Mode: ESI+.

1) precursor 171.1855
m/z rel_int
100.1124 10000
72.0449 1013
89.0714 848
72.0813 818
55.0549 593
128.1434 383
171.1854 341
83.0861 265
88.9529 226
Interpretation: Likely formula C10H22N2 ([M+H]+, ion C10H23N2+). Estimated probability 0.89. Retention 12.1 min.
Assigned peaks: 55.0549: C4H7+; 72.0813: C4H10N+ loss of C6H13N; 100.1124: C6H14N+ loss of C4H9N; 171.1854: precursor

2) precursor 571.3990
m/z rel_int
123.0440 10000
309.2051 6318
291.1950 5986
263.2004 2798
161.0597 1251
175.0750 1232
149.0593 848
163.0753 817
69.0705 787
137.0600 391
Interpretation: Composition C35H55O6+; not identified further. Estimated probability 1.00. Retention 8.9 min.
Assigned peaks: 69.0705: C5H9+; 123.0440: C7H7O2+; 149.0593: C9H9O2+; 161.0597: C10H9O2+; 163.0753: C10H11O2+; 175.0750: C11H11O2+; 263.2004: C17H27O2+; 291.1950: C18H27O3+

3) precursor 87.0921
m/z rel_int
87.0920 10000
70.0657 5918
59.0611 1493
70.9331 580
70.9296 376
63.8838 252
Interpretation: Composition C4H11N2+; not identified further. Estimated probability 0.96. Retention 9.1 min.
Possible structures for C4H10N2 [M+H]+ (probability): 2-methylcyclopropane-1,1-diamine, CC1CC1(N)N: 0.08; 2-methylazetidin-2-amine, CC1(N)CCN1: 0.05; 1,3-dimethylaziridin-2-amine, CC1C(N)N1C: 0.05; other: 0.82
Assigned peaks: 59.0611: C2H7N2+ loss of C2H4; 70.0657: C4H8N+ loss of NH3; 87.0920: precursor

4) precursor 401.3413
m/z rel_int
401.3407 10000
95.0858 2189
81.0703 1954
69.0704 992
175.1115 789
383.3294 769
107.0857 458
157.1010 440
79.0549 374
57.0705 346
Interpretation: C27H44O2, [M+H]+: 7-Oxocholesterol or an isomer (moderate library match). CC(C)CCCC(C)C1CCC2C3C(=O)C=C4CC(O)CCC4(C)C3CCC12C. Retention 8.9 min.
Assigned peaks: 57.0705: C4H9+; 69.0704: C5H9+; 79.0549: C6H7+; 81.0703: C6H9+; 95.0858: C7H11+; 107.0857: C8H11+; 157.1010: C12H13+; 175.1115: C12H15O+; 401.3407: precursor

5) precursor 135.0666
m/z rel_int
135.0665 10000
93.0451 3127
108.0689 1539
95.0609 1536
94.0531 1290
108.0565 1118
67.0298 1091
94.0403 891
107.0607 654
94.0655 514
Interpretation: Composition C6H7N4+; not identified further. Estimated probability 1.00. Retention 11.4 min.
Assigned peaks: 67.0298: C3H3N2+ loss of C3H4N2; 93.0451: C5H5N2+ loss of CH2N2; 94.0403: C4H4N3+ loss of C2H3N; 94.0531: C5H6N2+•; 95.0609: C5H7N2+ loss of CN2; 108.0565: C5H6N3+ loss of HCN; 135.0665: precursor

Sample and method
Acquired on: Q Exactive Plus
Extract: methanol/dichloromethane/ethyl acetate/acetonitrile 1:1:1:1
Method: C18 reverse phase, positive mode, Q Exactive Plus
Setting: city: Choctaw
Material: backyard soil
State: OK
Title: Universtiy of Oklahoma USA soils 2019
Tags: soil, citizen science
MassIVE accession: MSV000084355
